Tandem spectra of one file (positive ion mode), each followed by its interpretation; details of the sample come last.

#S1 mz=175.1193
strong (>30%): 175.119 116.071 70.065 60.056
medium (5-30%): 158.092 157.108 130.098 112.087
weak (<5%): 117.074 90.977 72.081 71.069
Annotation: Neutral formula C6H14N4O2 ([M+H]+); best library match Arginine, SMILES N=C(N)NCCCC(N)C(=O)O. A positional isomer or stereoisomer could give the same spectrum. (Organic acids and derivatives > Carboxylic acids and derivatives). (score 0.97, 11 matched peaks). RT 26 s.
Peaks: 175.119 C6H15N4O2+ precursor; 158.092 C6H12N3O2+; 157.108 C6H13N4O+; 130.098 C5H12N3O+; 116.071 C5H10NO2+ (*CCCC(N)C(=O)O); 112.087 C5H10N3+; 72.081 C4H10N+; 70.065 C4H8N+

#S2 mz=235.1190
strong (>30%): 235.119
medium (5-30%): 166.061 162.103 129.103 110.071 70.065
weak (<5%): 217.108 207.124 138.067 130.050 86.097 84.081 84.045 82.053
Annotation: [M+H]+ of C11H14N4O2. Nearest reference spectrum Cyclo(his-pro), O=C1NC(Cc2cnc[nH]2)C(=O)N2CCCC12; the fit is partial, so an isomer is as likely. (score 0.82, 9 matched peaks). RT 40 s.
Peaks: 235.119 C11H15N4O2+ precursor; 217.108 C11H13N4O+; 207.124 C10H15N4O+; 166.061 C7H8N3O2+; 162.103 C9H12N3+; 138.067 C6H8N3O+; 110.071 C5H8N3+; 70.065 C4H8N+

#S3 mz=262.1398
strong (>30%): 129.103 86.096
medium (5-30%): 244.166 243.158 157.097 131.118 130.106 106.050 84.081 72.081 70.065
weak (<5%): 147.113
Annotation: C10H20N3O5+; most likely C10H19N3O5 as [M+H]+. No structure assigned. Confidence 0.99. RT 37 s.
Peaks: 157.097 C7H13N2O2+; 147.113 C6H15N2O2+; 131.118 C6H15N2O+; 129.103 C6H13N2O+; 106.050 C3H8NO3+; 86.096 C5H12N+; 84.081 C5H10N+; 72.081 C4H10N+; 70.065 C4H8N+

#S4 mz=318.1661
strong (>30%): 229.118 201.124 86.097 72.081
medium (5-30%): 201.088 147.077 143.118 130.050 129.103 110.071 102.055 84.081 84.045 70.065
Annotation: C13H24N3O6+; most likely C13H23N3O6 as [M+H]+. No structure assigned. Confidence 0.97. RT 48 s.
Peaks: 229.118 C10H17N2O4+; 201.124 C9H17N2O3+; 201.088 C8H13N2O4+; 147.077 C5H11N2O3+; 143.118 C7H15N2O+; 130.050 C5H8NO3+; 129.103 C6H13N2O+; 110.071 C5H8N3+; 102.055 C4H8NO2+; 86.097 C5H12N+; 84.081 C5H10N+; 84.045 C4H6NO+; 72.081 C4H10N+; 70.065 C4H8N+

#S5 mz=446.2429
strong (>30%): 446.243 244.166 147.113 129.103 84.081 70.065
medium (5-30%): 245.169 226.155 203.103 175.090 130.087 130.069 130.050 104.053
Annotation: C19H36N5O5S+; most likely C19H35N5O5S as [M+H]+. No structure assigned. Likely class: Polypeptides. Confidence 0.98. RT 38 s.
Peaks: 446.243 C19H36N5O5S+ precursor; 244.166 C11H22N3O3+; 226.155 C11H20N3O2+; 203.103 C8H15N2O4+; 175.090 C7H15N2OS+; 147.113 C6H15N2O2+; 130.087 C6H12NO2+; 130.069 C6H12NS+; 130.050 C5H8NO3+; 129.103 C6H13N2O+; 104.053 C4H10NS+; 84.081 C5H10N+; 70.065 C4H8N+
Structure candidates for C19H35N5O5S [M+H]+, most likely first: CSCCC(N)C(=O)NC(C)C(=O)N1CCCC1C(=O)NC(CCCCN)C(=O)O (in silico) (0.23); other (0.77)

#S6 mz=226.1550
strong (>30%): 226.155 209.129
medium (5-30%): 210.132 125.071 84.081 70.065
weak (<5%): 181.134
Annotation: Composition C11H20N3O2+; not identified further. Likely class: Carboxylic acids and derivatives. Confidence 0.99. RT 42 s.
Peaks: 226.155 C11H20N3O2+ precursor; 209.129 C11H17N2O2+; 181.134 C10H17N2O+; 125.071 C6H9N2O+; 84.081 C5H10N+; 70.065 C4H8N+

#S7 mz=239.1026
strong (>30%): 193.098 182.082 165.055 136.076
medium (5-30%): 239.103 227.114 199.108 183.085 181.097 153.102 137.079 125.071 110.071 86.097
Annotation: [M+H]+ of Gly-Tyr (C11H14N2O4); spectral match. NCC(=O)NC(Cc1ccc(O)cc1)C(=O)O. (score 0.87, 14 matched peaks). RT 55 s.
Peaks: 239.103 C11H15N2O4+ precursor; 193.098 C10H13N2O2+; 182.082 C9H12NO3+ (*NC(Cc1ccc(O)cc1)C(=O)O); 165.055 C9H9O3+ (*C(Cc1ccc(O)cc1)C(=O)O); 136.076 C8H10NO+ tyrosine immonium; 86.097 C5H12N+

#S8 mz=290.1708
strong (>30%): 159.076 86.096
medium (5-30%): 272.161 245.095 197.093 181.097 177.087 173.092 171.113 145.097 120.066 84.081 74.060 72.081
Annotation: C12H24N3O5+; most likely C12H23N3O5 as [M+H]+. No structure assigned. Confidence 0.98. RT 55 s.
Peaks: 272.161 C12H22N3O4+; 197.093 C9H13N2O3+; 181.097 C9H13N2O2+; 177.087 C6H13N2O4+; 173.092 C7H13N2O3+; 171.113 C8H15N2O2+; 159.076 C6H11N2O3+; 145.097 C6H13N2O2+; 120.066 C4H10NO3+; 86.096 C5H12N+; 84.081 C5H10N+; 74.060 C3H8NO+; 72.081 C4H10N+

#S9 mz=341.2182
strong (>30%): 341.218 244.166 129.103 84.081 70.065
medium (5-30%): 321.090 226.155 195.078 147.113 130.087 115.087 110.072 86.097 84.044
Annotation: Formula C16H28N4O4, ion [M+H]+. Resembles prolylprolyllysine (NCCCCC(NC(=O)C1CCCN1C(=O)C1CCCN1)C(=O)O) but not peak for peak; possibly an isomer. Compound class: Organic Polymers > Polypeptides. RT 49 s.
Peaks: 341.218 C16H29N4O4+ precursor; 244.166 C11H22N3O3+; 226.155 C11H20N3O2+; 147.113 C6H15N2O2+; 130.087 C6H12NO2+; 129.103 C6H13N2O+; 110.072 C5H8N3+; 86.097 C5H12N+; 84.081 C5H10N+; 84.044 C4H6NO+; 70.065 C4H8N+

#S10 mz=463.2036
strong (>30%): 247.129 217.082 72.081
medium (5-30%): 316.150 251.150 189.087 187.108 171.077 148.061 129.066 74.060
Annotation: C18H31N4O10+; most likely C18H30N4O10 as [M+H]+. No structure assigned. Confidence 1.00. RT 50 s.
Peaks: 316.150 C13H22N3O6+; 251.150 C12H19N4O2+; 247.129 C10H19N2O5+; 217.082 C8H13N2O5+; 189.087 C7H13N2O4+; 187.108 C8H15N2O3+; 171.077 C7H11N2O3+; 148.061 C5H10NO4+; 129.066 C5H9N2O2+; 74.060 C3H8NO+; 72.081 C4H10N+
Structure candidates for C18H30N4O10 [M+H]+, most likely first: CC(C)C(NC(=O)C(CC(=O)O)NC(=O)C(N)C(C)O)C(=O)NC(CCC(=O)O)C(=O)O (in silico) (0.21); other (0.79)

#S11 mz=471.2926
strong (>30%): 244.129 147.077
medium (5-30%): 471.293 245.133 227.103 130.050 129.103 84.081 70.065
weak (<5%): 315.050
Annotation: C21H39N6O6+; most likely C21H38N6O6 as [M+H]+. No structure assigned. Likely class: Carboxylic acids and derivatives. Confidence 0.97. RT 40 s.
Peaks: 471.293 C21H39N6O6+ precursor; 244.129 C10H18N3O4+; 227.103 C10H15N2O4+; 147.077 C5H11N2O3+; 130.050 C5H8NO3+; 129.103 C6H13N2O+; 84.081 C5H10N+; 70.065 C4H8N+
Structure candidates for C21H38N6O6 [M+H]+, most likely first: CC(C)C(NC(=O)C(N)CCCCN)C(=O)N1CCCC1C(=O)NC(CCC(N)=O)C(=O)O (in silico) (0.20); other (0.80)

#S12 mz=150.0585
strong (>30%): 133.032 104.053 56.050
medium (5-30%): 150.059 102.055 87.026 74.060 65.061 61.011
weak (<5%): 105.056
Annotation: [M+H]+, C5H11NO2S, CSCCC(N)C(=O)O, Methionine [level 2]. RT 35 s.
Peaks: 150.059 C5H12NO2S+ precursor; 133.032 C5H9O2S+; 104.053 C4H10NS+; 102.055 C4H8NO2+; 87.026 C4H7S+; 74.060 C3H8NO+; 61.011 C2H5S+; 56.050 C3H6N+

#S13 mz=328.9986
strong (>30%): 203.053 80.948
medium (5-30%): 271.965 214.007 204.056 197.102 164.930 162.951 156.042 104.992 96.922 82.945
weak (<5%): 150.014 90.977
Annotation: No annotation. RT 29 s.

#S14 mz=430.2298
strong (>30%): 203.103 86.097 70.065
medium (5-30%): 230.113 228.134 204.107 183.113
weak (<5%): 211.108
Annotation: C18H32N5O7+; most likely C18H31N5O7 as [M+H]+. No structure assigned. Likely class: Polypeptides. Confidence 1.00. RT 51 s.
Peaks: 230.113 C9H16N3O4+; 228.134 C10H18N3O3+; 211.108 C10H15N2O3+; 203.103 C8H15N2O4+; 183.113 C9H15N2O2+; 86.097 C5H12N+; 70.065 C4H8N+
Structure candidates for C18H31N5O7 [M+H]+, most likely first: CCC(C)C(N)C(=O)NC(CC(N)=O)C(=O)N1CCCC1C(=O)NC(CO)C(=O)O (in silico) (0.14); other (0.86)

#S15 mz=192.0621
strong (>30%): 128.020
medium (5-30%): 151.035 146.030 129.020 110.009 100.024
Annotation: No confident match or formula. RT 23 s.

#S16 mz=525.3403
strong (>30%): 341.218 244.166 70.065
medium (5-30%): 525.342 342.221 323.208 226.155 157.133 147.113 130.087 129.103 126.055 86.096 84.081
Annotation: C25H45N6O6+; most likely C25H44N6O6 as [M+H]+. No structure assigned. Confidence 0.97. RT 48 s.
Peaks: 525.342 C25H45N6O6+ precursor; 341.218 C16H29N4O4+; 323.208 C16H27N4O3+; 244.166 C11H22N3O3+; 226.155 C11H20N3O2+; 157.133 C8H17N2O+; 147.113 C6H15N2O2+; 130.087 C6H12NO2+; 129.103 C6H13N2O+; 126.055 C6H8NO2+; 86.096 C5H12N+; 84.081 C5H10N+; 70.065 C4H8N+
Structure candidates for C25H44N6O6 [M+H]+, most likely first: CCC(C)C(NC(=O)C(C)N)C(=O)N1CCCC1C(=O)N1CCCC1C(=O)NC(CCCCN)C(=O)O (in silico) (0.15); CC(C)CC(NC(=O)C(C)N)C(=O)N1CCCC1C(=O)N1CCCC1C(=O)NC(CCCCN)C(=O)O (in silico) (0.09); other (0.76)

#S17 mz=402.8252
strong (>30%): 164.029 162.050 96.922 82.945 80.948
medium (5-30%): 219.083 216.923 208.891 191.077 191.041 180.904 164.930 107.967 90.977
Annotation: Not annotated. RT 30 s.

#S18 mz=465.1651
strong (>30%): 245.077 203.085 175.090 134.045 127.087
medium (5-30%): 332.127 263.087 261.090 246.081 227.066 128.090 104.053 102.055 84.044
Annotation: C17H29N4O9S+; most likely C17H28N4O9S as [M+H]+. No structure assigned. Likely class: Polypeptides. Confidence 0.97. RT 53 s.
Peaks: 332.127 C13H22N3O5S+; 263.087 C9H15N2O7+; 261.090 C10H17N2O4S+; 245.077 C9H13N2O6+; 227.066 C9H11N2O5+; 175.090 C7H15N2OS+; 134.045 C4H8NO4+; 127.087 C6H11N2O+; 104.053 C4H10NS+; 102.055 C4H8NO2+; 84.044 C4H6NO+
Structure candidates for C17H28N4O9S [M+H]+, most likely first: CSCCC(NC(=O)C(C)N)C(=O)NC(CCC(=O)O)C(=O)NC(CC(=O)O)C(=O)O (in silico) (0.18); other (0.82)

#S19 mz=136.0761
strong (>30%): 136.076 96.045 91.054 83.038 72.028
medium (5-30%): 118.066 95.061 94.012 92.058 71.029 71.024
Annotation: Composition C8H10NO+; not identified further. Confidence 0.99. RT 12 s.
Peaks: 136.076 C8H10NO+ precursor; 118.066 C8H8N+; 96.045 C5H6NO+; 91.054 C7H7+

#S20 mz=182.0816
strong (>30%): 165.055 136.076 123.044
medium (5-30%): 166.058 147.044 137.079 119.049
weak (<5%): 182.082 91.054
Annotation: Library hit: Tyrosine; C9H11NO3; [M+H]+; NC(Cc1ccc(O)cc1)C(=O)O. A positional isomer or stereoisomer could give the same spectrum. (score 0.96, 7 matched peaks). RT 42 s.
Peaks: 182.082 C9H12NO3+ precursor; 165.055 C9H9O3+; 147.044 C9H7O2+; 136.076 C8H10NO+; 123.044 C7H7O2+; 119.049 C8H7O+; 91.054 C7H7+

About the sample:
Species: Staphylococcus aureus
Acquired on: Q Exactive
Study design: Exometabolomics of Staphylococcus aureus USA300 grown in two media, RPMI with 10% LB and cation-adjusted Mueller-Hinton broth.
Preparation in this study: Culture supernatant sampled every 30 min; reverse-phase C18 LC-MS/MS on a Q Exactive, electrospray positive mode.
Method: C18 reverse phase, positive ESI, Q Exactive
Material: culture supernatant
Time: 30 min
Medium: RPMI + 10% LB
Strain: USA300
Data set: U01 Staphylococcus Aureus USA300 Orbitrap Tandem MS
Keywords: RPMI, CA-MHB, Exometabolomics
